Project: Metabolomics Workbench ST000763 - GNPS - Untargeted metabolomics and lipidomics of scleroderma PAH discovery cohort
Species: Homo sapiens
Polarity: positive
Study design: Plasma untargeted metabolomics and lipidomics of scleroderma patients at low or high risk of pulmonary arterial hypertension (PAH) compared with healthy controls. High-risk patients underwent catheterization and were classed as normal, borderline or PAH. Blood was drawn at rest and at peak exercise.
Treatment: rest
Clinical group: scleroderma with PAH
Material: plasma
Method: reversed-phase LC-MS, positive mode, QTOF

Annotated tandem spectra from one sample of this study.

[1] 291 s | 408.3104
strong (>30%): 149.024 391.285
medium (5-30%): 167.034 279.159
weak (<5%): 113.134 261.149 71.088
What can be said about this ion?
Peaks explained: 391.285 C24H39O4+, 167.034 C8H7O4+, 149.024 C8H5O3+. C24H42NO4+; most likely C24H38O4 as [M+NH4]+. No structure assigned. Likely class: Benzene and substituted derivatives. Estimated probability 0.96.
Possible structures for C24H38O4 [M+NH4]+ (probability): Bis(2-ethylhexyl) terephthalate, CCCCC(CC)COC(=O)c1ccc(C(=O)OCC(CC)CCCC)cc1 0.30; bis(2-ethylhexyl) benzene-1,3-dicarboxylate, CCCCC(CC)COC(=O)c1cccc(C(=O)OCC(CC)CCCC)c1 0.05; none of these 0.65

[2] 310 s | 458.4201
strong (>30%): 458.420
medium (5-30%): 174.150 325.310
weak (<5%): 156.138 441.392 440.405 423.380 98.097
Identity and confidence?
Fragments: 325.310 C21H41O2+, 174.150 C9H20NO2+. The ion is C27H56NO4+. Likely class: Fatty Acyls. Estimated probability 0.99.

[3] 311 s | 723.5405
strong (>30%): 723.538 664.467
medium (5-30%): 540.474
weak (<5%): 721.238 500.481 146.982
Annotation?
C39H77N2NaO6P+; most likely C39H77N2O6P as [M+Na]+. No structure assigned. Likely class: Sphingolipids. Estimated probability 0.97.

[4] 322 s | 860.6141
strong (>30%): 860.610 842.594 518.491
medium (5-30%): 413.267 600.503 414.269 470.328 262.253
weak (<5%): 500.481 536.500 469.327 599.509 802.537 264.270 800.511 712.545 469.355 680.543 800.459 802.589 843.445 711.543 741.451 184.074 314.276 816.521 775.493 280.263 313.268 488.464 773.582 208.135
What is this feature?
Assigned ions: 842.594 C46H84NO12+, 518.491 C34H64NO2+, 413.267 C26H37O4+. C46H86NO13+; most likely C46H85NO13 as [M+H]+. No structure assigned. Likely class: Sphingolipids. Estimated probability 0.97.

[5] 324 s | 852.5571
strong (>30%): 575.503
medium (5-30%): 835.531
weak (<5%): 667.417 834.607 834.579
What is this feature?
Main product ions: 835.531 C43H80O13P+, 667.417 C33H64O11P+, 575.503 C37H67O4+. Lipid: PI 34:2 (C43H79O13P, [M+NH4]+).

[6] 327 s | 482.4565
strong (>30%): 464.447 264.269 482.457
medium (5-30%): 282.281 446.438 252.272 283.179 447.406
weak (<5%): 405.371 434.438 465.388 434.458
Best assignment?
Assigned ions: 464.447 C30H58NO2+, 264.269 C18H34N+. Head-group and chain ions give ceramide: Cer 18:1;O2/12:0, C30H59NO3, [M+H]+. Double-bond positions are not determined.

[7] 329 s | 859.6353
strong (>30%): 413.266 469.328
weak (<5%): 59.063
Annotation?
Unassigned.

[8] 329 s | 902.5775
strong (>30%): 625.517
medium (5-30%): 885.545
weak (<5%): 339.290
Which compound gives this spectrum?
Assigned ions: 885.545 C47H82O13P+, 339.290 C21H39O3+. Fragments are those of a phosphatidylinositol. Mass fits PI 38:5, C47H81O13P, as [M+NH4]+.

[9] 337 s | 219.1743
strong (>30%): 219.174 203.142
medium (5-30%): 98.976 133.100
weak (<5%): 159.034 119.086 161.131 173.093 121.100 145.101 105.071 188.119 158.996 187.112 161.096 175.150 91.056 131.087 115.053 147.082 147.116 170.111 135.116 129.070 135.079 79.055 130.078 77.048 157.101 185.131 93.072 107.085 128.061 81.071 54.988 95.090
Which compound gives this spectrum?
Assigned ions: 203.142 C14H19O+, 145.101 C11H13+, 133.100 C10H13+, 121.100 C9H13+, 119.086 C9H11+, 105.071 C8H9+. The ion is C15H23O+. Estimated probability 1.00.
Possible structures for C15H24O2 [M+H-H2O]+ (probability): 3,5-Di-tert-butyl-4-hydroxybenzyl alcohol, CC(C)(C)c1cc(CO)cc(C(C)(C)C)c1O 0.30; none of these 0.70

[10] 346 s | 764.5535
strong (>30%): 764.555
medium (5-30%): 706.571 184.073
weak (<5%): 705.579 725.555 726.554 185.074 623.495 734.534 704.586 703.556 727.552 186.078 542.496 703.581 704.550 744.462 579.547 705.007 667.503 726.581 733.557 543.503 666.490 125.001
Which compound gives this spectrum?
Level 3: PC O-36:6 | C44H78NO7P | [M+H]+.

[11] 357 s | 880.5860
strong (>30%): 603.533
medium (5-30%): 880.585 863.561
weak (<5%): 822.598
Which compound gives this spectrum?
Fragments: 863.561 C45H84O13P+, 603.533 C39H71O4+. C45H87NO13P+; most likely C45H83O13P as [M+NH4]+. No structure assigned. Likely class: Glycerophospholipids. Estimated probability 0.99.

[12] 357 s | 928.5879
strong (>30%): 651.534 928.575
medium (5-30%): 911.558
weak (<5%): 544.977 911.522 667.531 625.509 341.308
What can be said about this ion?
Lipid: PI 40:6 (C49H83O13P, [M+NH4]+). Sum composition; the individual chains are not resolved.

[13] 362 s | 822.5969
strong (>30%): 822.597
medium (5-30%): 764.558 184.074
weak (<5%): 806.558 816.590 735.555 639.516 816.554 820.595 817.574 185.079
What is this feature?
Fragment formulas: 764.558 C44H79NO7P+, 184.074 C5H15NO4P+. Precursor ion composition C47H85NO8P+; no structure assigned.

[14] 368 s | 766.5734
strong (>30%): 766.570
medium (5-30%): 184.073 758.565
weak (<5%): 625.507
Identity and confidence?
The ion is C44H81NO7P+. Likely class: Glycerophospholipids. Estimated probability 0.91.

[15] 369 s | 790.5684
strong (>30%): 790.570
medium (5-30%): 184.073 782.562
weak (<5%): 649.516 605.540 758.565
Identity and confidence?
Lipid: PC O-38:7 (C46H80NO7P, [M+H]+).

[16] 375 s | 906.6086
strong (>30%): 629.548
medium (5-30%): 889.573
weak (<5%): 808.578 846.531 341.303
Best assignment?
[M+NH4]+ of PI 38:3, C47H85O13P (rule-based lipid annotation). Sum composition; the individual chains are not resolved.

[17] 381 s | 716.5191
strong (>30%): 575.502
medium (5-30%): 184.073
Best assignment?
Fragments: 575.502 C37H67O4+, 184.073 C5H15NO4P+. The ion is C39H75NO8P+. Likely class: Glycerophospholipids. Estimated probability 0.99.

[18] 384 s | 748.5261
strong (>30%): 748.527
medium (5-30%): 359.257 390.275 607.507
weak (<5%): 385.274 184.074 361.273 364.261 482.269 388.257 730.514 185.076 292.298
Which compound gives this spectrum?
Main product ions: 390.275 C20H41NO4P+, 359.257 C23H35O3+, 184.074 C5H15NO4P+. The ion is C43H75NO7P+. Likely class: Glycerophospholipids. Estimated probability 1.00.
